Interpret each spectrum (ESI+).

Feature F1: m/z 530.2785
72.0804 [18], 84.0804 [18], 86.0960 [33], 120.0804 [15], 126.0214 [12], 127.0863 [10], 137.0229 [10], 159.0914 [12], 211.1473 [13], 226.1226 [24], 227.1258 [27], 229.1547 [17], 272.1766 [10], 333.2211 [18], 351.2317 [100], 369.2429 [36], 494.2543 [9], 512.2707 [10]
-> Likely formula C26H43NO8S ([M+H]+, ion C26H44NO8S+). Estimated probability 0.93. RT 347 s.
Annotated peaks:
- 369.2429 C24H33O3+
- 351.2317 C24H31O2+
- 333.2211 C24H29O+
- 226.1226 C15H16NO+
- 211.1473 C16H19+
- 137.0229 C7H5O3+
- 126.0214 C2H8NO3S+
- 120.0804 C8H10N+
- 86.0960 C5H12N+
- 84.0804 C5H10N+
- 72.0804 C4H10N+

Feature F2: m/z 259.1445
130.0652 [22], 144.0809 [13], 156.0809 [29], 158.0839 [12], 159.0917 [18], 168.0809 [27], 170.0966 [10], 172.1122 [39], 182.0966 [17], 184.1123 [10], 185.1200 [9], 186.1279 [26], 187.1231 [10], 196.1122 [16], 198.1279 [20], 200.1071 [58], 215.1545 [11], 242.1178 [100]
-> Composition C15H19N2O2+; not identified further. Estimated probability 1.00. RT 334 s.
Annotated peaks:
- 242.1178 C15H16NO2+
- 215.1545 C14H19N2+
- 200.1071 C13H14NO+
- 198.1279 C14H16N+
- 196.1122 C14H14N+
- 187.1231 C12H15N2+
- 186.1279 C13H16N+
- 184.1123 C13H14N+
- 182.0966 C13H12N+
- 172.1122 C12H14N+
- 170.0966 C12H12N+
- 168.0809 C12H10N+
- 159.0917 C10H11N2+
- 158.0839 C10H10N2+•
- 156.0809 C11H10N+
- 144.0809 C10H10N+
- 130.0652 C9H8N+

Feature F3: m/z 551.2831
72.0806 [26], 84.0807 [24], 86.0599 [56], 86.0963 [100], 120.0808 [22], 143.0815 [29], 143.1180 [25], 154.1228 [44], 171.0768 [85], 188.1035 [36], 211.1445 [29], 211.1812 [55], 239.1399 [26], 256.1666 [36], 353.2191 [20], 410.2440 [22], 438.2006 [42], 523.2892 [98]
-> Likely formula C25H38N6O8 ([M+H]+, ion C25H39N6O8+). Class: Carboxylic acids and derivatives. Estimated probability 0.94. RT 336 s.
Annotated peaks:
- 523.2892 C24H39N6O7+
- 410.2440 C24H32N3O3+
- 353.2191 C17H29N4O4+
- 256.1666 C12H22N3O3+
- 239.1399 C12H19N2O3+
- 211.1812 C12H23N2O+
- 211.1445 C11H19N2O2+
- 188.1035 C7H14N3O3+
- 171.0768 C7H11N2O3+
- 154.1228 C9H16NO+
- 143.1180 C7H15N2O+
- 143.0815 C6H11N2O2+
- 120.0808 C8H10N+
- 86.0963 C5H12N+
- 86.0599 C4H8NO+
- 84.0807 C5H10N+
- 72.0806 C4H10N+

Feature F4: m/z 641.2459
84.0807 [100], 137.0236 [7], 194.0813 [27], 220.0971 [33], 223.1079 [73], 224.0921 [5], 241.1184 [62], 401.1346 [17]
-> Likely formula C31H36N4O11 ([M+H]+, ion C31H37N4O11+). Estimated probability 0.99. RT 347 s.
Annotated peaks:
- 401.1346 C20H21N2O7+
- 241.1184 C11H17N2O4+
- 224.0921 C11H14NO4+
- 223.1079 C11H15N2O3+
- 220.0971 C12H14NO3+
- 194.0813 C10H12NO3+
- 137.0236 C7H5O3+
- 84.0807 C5H10N+
Possible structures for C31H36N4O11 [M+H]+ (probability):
- 9% O=C(NCCCCC(NC(=O)c1cccc(O)c1O)C(=O)NCCC(O)CNC(=O)c1cccc(O)c1O)c1cccc(O)c1O (in silico)
- 4% O=C(NCCCCC(NC(=O)c1cccc(O)c1O)C(=O)NCCC(CO)NC(=O)c1cccc(O)c1O)c1cccc(O)c1O (in silico)
- 87% something else

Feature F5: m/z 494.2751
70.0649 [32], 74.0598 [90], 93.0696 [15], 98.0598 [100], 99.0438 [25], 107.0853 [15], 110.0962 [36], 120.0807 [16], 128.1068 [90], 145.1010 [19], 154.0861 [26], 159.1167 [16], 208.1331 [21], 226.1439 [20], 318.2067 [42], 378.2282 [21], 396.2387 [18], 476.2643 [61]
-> Composition C26H40NO8+; not identified further. Estimated probability 1.00. RT 339 s.
Annotated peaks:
- 476.2643 C26H38NO7+
- 396.2387 C21H34NO6+
- 378.2282 C21H32NO5+
- 318.2067 C19H28NO3+
- 226.1439 C12H20NO3+
- 208.1331 C12H18NO2+
- 159.1167 C12H15+
- 154.0861 C8H12NO2+
- 145.1010 C11H13+
- 128.1068 C7H14NO+
- 120.0807 C8H10N+
- 110.0962 C7H12N+
- 107.0853 C8H11+
- 99.0438 C5H7O2+
- 98.0598 C5H8NO+
- 93.0696 C7H9+
- 74.0598 C3H8NO+
- 70.0649 C4H8N+

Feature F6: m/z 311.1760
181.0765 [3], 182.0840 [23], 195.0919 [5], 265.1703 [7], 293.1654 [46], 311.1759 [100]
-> Likely formula C19H22N2O2 ([M+H]+, ion C19H23N2O2+). Estimated probability 0.94. RT 343 s.
Annotated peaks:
- 311.1759 precursor
- 293.1654 C19H21N2O+
- 265.1703 C18H21N2+
- 195.0919 C13H11N2+
- 182.0840 C12H10N2+•
- 181.0765 C12H9N2+
Possible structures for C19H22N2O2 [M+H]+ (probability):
- 17% O=C(O)CCCCCCCc1nccc2c1[nH]c1ccccc12 (in silico)
- 12% 9-cyclopenta[f]indazol-3-ylnonanoic acid, O=C(O)CCCCCCCCC1=NN=c2cc3c(cc21)=CC=C3
- 71% something else

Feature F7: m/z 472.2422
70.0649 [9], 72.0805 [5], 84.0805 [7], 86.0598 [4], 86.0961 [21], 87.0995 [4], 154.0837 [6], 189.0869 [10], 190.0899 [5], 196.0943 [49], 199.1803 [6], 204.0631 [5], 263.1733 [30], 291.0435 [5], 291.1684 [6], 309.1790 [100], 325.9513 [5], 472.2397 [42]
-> Likely formula C23H35N3O6 ([M+Na]+, ion C23H35N3NaO6+). Estimated probability 0.96. RT 339 s.
Annotated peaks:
- 472.2397 precursor
- 309.1790 C14H26N2NaO4+
- 291.1684 C14H24N2NaO3+
- 263.1733 C13H24N2NaO2+
- 204.0631 C9H11NNaO3+
- 199.1803 C11H23N2O+
- 196.0943 C8H15NNaO3+
- 189.0869 C7H13N2O4+
- 154.0837 C6H13NNaO2+
- 86.0961 C5H12N+
- 86.0598 C4H8NO+
- 84.0805 C5H10N+
- 72.0805 C4H10N+
- 70.0649 C4H8N+

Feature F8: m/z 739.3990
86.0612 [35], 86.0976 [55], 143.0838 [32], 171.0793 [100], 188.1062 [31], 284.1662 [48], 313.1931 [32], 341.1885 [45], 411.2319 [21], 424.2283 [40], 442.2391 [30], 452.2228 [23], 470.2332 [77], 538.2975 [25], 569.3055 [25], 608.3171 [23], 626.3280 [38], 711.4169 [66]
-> Not annotated. RT 338 s.

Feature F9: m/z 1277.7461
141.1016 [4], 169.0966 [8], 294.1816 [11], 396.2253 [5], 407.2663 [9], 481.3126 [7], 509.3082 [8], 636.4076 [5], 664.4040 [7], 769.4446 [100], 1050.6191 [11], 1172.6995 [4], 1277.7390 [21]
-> Unassigned. RT 349 s.

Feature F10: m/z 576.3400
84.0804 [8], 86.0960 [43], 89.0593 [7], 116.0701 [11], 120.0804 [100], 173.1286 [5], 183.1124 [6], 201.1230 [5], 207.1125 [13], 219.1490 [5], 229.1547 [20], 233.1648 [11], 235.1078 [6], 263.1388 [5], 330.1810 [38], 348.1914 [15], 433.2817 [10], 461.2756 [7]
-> Likely formula C29H45N5O7 ([M+H]+, ion C29H46N5O7+). Class: Polypeptides. Estimated probability 0.97. RT 341 s.
Annotated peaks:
- 461.2756 C24H37N4O5+
- 433.2817 C23H37N4O4+
- 348.1914 C18H26N3O4+
- 330.1810 C18H24N3O3+
- 263.1388 C14H19N2O3+
- 235.1078 C12H15N2O3+
- 233.1648 C14H21N2O+
- 229.1547 C11H21N2O3+
- 219.1490 C13H19N2O+
- 207.1125 C11H15N2O2+
- 201.1230 C9H17N2O3+
- 183.1124 C9H15N2O2+
- 173.1286 C8H17N2O2+
- 120.0804 C8H10N+
- 116.0701 C5H10NO2+
- 86.0960 C5H12N+
- 84.0804 C5H10N+
Possible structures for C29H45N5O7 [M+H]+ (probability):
- 6% CCC(C)C(NC(=O)C(CC(C)C)NC(=O)C(CO)NC(=O)C(N)Cc1ccccc1)C(=O)N1CCCC1C(=O)O (in silico)
- 4% CCC(C)C(NC(=O)C(N)Cc1ccccc1)C(=O)NC(CO)C(=O)NC(C(=O)N1CCCC1C(=O)O)C(C)CC (in silico)
- 90% something else

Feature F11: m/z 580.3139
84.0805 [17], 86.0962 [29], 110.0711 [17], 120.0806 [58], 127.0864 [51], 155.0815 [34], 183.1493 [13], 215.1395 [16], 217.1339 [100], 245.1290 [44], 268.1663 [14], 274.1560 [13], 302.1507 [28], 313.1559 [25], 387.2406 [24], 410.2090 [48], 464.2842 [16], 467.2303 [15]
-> Likely formula C31H41N5O6 ([M+H]+, ion C31H42N5O6+). Class: Polypeptides. Estimated probability 0.99. RT 345 s.
Annotated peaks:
- 313.1559 C18H21N2O3+
- 302.1507 C16H20N3O3+
- 274.1560 C15H20N3O2+
- 268.1663 C13H22N3O3+
- 245.1290 C14H17N2O2+
- 217.1339 C13H17N2O+
- 215.1395 C10H19N2O3+
- 183.1493 C10H19N2O+
- 155.0815 C7H11N2O2+
- 127.0864 C6H11N2O+
- 120.0806 C8H10N+
- 110.0711 C5H8N3+
- 86.0962 C5H12N+
- 84.0805 C5H10N+

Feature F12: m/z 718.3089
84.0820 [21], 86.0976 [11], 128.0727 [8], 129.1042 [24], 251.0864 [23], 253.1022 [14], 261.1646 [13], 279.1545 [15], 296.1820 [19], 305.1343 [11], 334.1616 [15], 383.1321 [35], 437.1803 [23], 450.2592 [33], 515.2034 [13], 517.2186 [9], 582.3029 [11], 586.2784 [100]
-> Unknown. RT 341 s.

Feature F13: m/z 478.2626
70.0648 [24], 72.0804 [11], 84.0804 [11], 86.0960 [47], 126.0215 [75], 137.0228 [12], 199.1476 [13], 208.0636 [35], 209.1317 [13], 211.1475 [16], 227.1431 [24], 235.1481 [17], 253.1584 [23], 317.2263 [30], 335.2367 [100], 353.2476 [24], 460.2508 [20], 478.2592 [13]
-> Composition C26H40NO5S+; not identified further. Estimated probability 1.00. RT 346 s.
Annotated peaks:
- 478.2592 precursor
- 460.2508 C26H38NO4S+
- 353.2476 C24H33O2+
- 335.2367 C24H31O+
- 317.2263 C24H29+
- 253.1584 C18H21O+
- 235.1481 C18H19+
- 227.1431 C16H19O+
- 211.1475 C16H19+
- 209.1317 C16H17+
- 208.0636 C7H14NO4S+
- 199.1476 C15H19+
- 137.0228 C7H5O3+
- 126.0215 C2H8NO3S+
- 86.0960 C5H12N+
- 84.0804 C5H10N+
- 72.0804 C4H10N+
- 70.0648 C4H8N+

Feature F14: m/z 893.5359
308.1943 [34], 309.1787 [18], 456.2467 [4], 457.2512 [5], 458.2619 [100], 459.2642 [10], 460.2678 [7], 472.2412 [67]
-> Likely formula C23H37N3O5 ([2M+Na]+, ion C46H74N6NaO10+). Class: Carboxylic acids and derivatives. This ion alone may not settle the call. Estimated probability 0.93. RT 347 s.
Annotated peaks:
- 308.1943 C14H27N3NaO3+

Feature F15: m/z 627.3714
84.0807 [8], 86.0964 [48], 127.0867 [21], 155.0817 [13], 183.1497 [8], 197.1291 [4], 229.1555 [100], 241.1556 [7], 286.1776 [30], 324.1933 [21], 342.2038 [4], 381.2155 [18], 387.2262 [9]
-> Likely formula C29H50N6O9 ([M+H]+, ion C29H51N6O9+). Estimated probability 0.95. RT 342 s.
Annotated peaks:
- 381.2155 C20H31NO6+•
- 241.1556 C12H21N2O3+
- 229.1555 C11H21N2O3+
- 197.1291 C10H17N2O2+
- 183.1497 C10H19N2O+
- 155.0817 C7H11N2O2+
- 127.0867 C6H11N2O+
- 86.0964 C5H12N+
- 84.0807 C5H10N+

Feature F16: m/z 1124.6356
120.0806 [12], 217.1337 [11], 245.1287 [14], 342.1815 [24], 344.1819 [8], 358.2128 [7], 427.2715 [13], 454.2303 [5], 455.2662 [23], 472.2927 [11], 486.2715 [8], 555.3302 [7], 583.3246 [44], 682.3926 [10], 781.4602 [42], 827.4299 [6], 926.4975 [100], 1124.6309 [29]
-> Unknown. RT 336 s.

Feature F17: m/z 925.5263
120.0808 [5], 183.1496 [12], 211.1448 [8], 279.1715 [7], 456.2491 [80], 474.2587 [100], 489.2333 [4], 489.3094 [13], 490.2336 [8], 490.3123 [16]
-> No annotation. RT 344 s.

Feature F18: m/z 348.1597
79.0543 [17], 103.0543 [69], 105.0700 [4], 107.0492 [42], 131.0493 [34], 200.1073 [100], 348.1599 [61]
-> Precursor ion composition C22H22NO3+; no structure assigned. RT 344 s.
Annotated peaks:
- 348.1599 precursor
- 200.1073 C13H14NO+
- 131.0493 C9H7O+
- 107.0492 C7H7O+
- 105.0700 C8H9+
- 103.0543 C8H7+
- 79.0543 C6H7+

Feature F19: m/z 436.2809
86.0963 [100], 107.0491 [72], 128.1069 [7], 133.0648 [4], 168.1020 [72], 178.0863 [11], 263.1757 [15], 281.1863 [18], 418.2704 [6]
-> Likely formula C23H37N3O5 ([M+H]+, ion C23H38N3O5+). Class: Carboxylic acids and derivatives. Estimated probability 1.00. RT 346 s.
Annotated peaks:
- 418.2704 C23H36N3O4+
- 281.1863 C15H25N2O3+
- 263.1757 C15H23N2O2+
- 178.0863 C10H12NO2+
- 168.1020 C9H14NO2+
- 133.0648 C9H9O+
- 128.1069 C7H14NO+
- 107.0491 C7H7O+
- 86.0963 C5H12N+

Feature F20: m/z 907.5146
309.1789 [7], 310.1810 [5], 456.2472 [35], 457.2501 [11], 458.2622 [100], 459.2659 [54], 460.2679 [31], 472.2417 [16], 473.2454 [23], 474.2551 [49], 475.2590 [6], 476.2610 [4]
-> Not annotated. RT 347 s.

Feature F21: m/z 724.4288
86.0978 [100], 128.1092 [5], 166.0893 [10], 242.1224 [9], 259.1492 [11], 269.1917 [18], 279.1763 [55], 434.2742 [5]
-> Not annotated. RT 338 s.

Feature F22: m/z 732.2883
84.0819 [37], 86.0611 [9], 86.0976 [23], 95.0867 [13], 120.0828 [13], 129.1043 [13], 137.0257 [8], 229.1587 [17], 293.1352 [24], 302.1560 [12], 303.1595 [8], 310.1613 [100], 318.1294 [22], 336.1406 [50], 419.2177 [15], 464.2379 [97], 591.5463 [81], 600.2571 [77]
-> Unassigned. RT 350 s.

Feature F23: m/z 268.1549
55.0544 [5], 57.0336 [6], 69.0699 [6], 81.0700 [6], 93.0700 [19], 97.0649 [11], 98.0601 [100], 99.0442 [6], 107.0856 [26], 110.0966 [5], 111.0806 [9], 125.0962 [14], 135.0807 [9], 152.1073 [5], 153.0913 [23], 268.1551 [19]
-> Composition C14H22NO4+; not identified further. Estimated probability 0.96. RT 340 s.
Annotated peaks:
- 268.1551 precursor
- 153.0913 C9H13O2+
- 152.1073 C9H14NO+
- 135.0807 C9H11O+
- 125.0962 C8H13O+
- 111.0806 C7H11O+
- 110.0966 C7H12N+
- 107.0856 C8H11+
- 99.0442 C5H7O2+
- 98.0601 C5H8NO+
- 97.0649 C6H9O+
- 93.0700 C7H9+
- 81.0700 C6H9+
- 69.0699 C5H9+
- 57.0336 C3H5O+
- 55.0544 C4H7+

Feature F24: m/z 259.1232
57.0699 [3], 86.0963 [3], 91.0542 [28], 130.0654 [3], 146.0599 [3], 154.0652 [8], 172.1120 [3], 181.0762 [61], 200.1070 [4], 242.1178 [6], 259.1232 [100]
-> Likely formula C18H14N2 ([M+H]+, ion C18H15N2+). Estimated probability 0.93. RT 349 s.
Annotated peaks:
- 259.1232 precursor
- 181.0762 C12H9N2+
- 154.0652 C11H8N+
- 130.0654 C9H8N+
- 91.0542 C7H7+
Possible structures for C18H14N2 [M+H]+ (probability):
- 15% 1-benzyl-9H-pyrido[3,4-b]indole, c1ccc(Cc2nccc3c2[nH]c2ccccc23)cc1
- 7% Marinoquinoline C, c1ccc(Cc2nc3ccccc3c3cc[nH]c23)cc1
- 78% something else

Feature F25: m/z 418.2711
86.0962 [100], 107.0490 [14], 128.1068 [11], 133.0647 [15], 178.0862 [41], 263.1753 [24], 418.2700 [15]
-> Composition C23H36N3O4+; not identified further. This ion alone may not settle the call. Estimated probability 0.92. RT 346 s.
Annotated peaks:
- 418.2700 precursor
- 263.1753 C15H23N2O2+
- 178.0862 C10H12NO2+
- 133.0647 C9H9O+
- 128.1068 C7H14NO+
- 107.0490 C7H7O+
- 86.0962 C5H12N+

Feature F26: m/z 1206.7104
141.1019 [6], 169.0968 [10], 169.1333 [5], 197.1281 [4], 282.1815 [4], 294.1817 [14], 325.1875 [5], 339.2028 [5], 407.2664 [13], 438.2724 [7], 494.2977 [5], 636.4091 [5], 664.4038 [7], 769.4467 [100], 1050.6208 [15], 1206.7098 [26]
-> Not annotated. RT 348 s.

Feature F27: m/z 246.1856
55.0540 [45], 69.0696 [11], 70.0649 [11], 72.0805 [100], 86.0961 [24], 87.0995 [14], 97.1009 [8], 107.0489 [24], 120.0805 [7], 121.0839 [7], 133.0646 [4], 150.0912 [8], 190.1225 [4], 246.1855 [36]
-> Composition C16H24NO+; not identified further. Estimated probability 0.98. RT 335 s.
Annotated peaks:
- 246.1855 precursor
- 190.1225 C12H16NO+
- 150.0912 C9H12NO+
- 133.0646 C9H9O+
- 120.0805 C8H10N+
- 107.0489 C7H7O+
- 97.1009 C7H13+
- 86.0961 C5H12N+
- 72.0805 C4H10N+
- 70.0649 C4H8N+
- 69.0696 C5H9+
- 55.0540 C4H7+

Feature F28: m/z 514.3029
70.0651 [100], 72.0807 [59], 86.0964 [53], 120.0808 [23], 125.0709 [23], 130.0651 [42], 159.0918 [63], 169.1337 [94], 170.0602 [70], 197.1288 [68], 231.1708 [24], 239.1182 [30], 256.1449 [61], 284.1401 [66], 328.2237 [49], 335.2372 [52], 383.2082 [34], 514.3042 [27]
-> Likely formula C27H39N5O5 ([M+H]+, ion C27H40N5O5+). Class: Polypeptides. Estimated probability 1.00. RT 333 s.
Annotated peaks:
- 514.3042 precursor
- 383.2082 C21H27N4O3+
- 335.2372 C24H31O+
- 328.2237 C16H30N3O4+
- 284.1401 C16H18N3O2+
- 256.1449 C15H18N3O+
- 239.1182 C15H15N2O+
- 231.1708 C11H23N2O3+
- 197.1288 C10H17N2O2+
- 170.0602 C11H8NO+
- 169.1337 C9H17N2O+
- 159.0918 C10H11N2+
- 130.0651 C9H8N+
- 125.0709 C6H9N2O+
- 120.0808 C8H10N+
- 86.0964 C5H12N+
- 72.0807 C4H10N+
- 70.0651 C4H8N+

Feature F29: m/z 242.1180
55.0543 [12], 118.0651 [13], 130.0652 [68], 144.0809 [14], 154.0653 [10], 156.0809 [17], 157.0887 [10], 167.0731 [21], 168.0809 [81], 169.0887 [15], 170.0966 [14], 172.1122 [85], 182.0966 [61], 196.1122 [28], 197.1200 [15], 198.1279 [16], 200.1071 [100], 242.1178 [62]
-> Composition C15H16NO2+; not identified further. Estimated probability 0.98. RT 334 s.
Annotated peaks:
- 242.1178 precursor
- 200.1071 C13H14NO+
- 198.1279 C14H16N+
- 197.1200 C14H15N+•
- 196.1122 C14H14N+
- 182.0966 C13H12N+
- 172.1122 C12H14N+
- 170.0966 C12H12N+
- 169.0887 C12H11N+•
- 168.0809 C12H10N+
- 167.0731 C12H9N+•
- 157.0887 C11H11N+•
- 156.0809 C11H10N+
- 154.0653 C11H8N+
- 144.0809 C10H10N+
- 130.0652 C9H8N+
- 118.0651 C8H8N+
- 55.0543 C4H7+

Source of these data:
Source: Burkholderia
MS platform: Orbitrap ID-X
Preparation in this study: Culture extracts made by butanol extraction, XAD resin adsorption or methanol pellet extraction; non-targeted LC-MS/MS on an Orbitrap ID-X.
Method: Orbitrap ID-X LC-MS/MS
Medium: 2S4G
Extract: butanol
Dataset: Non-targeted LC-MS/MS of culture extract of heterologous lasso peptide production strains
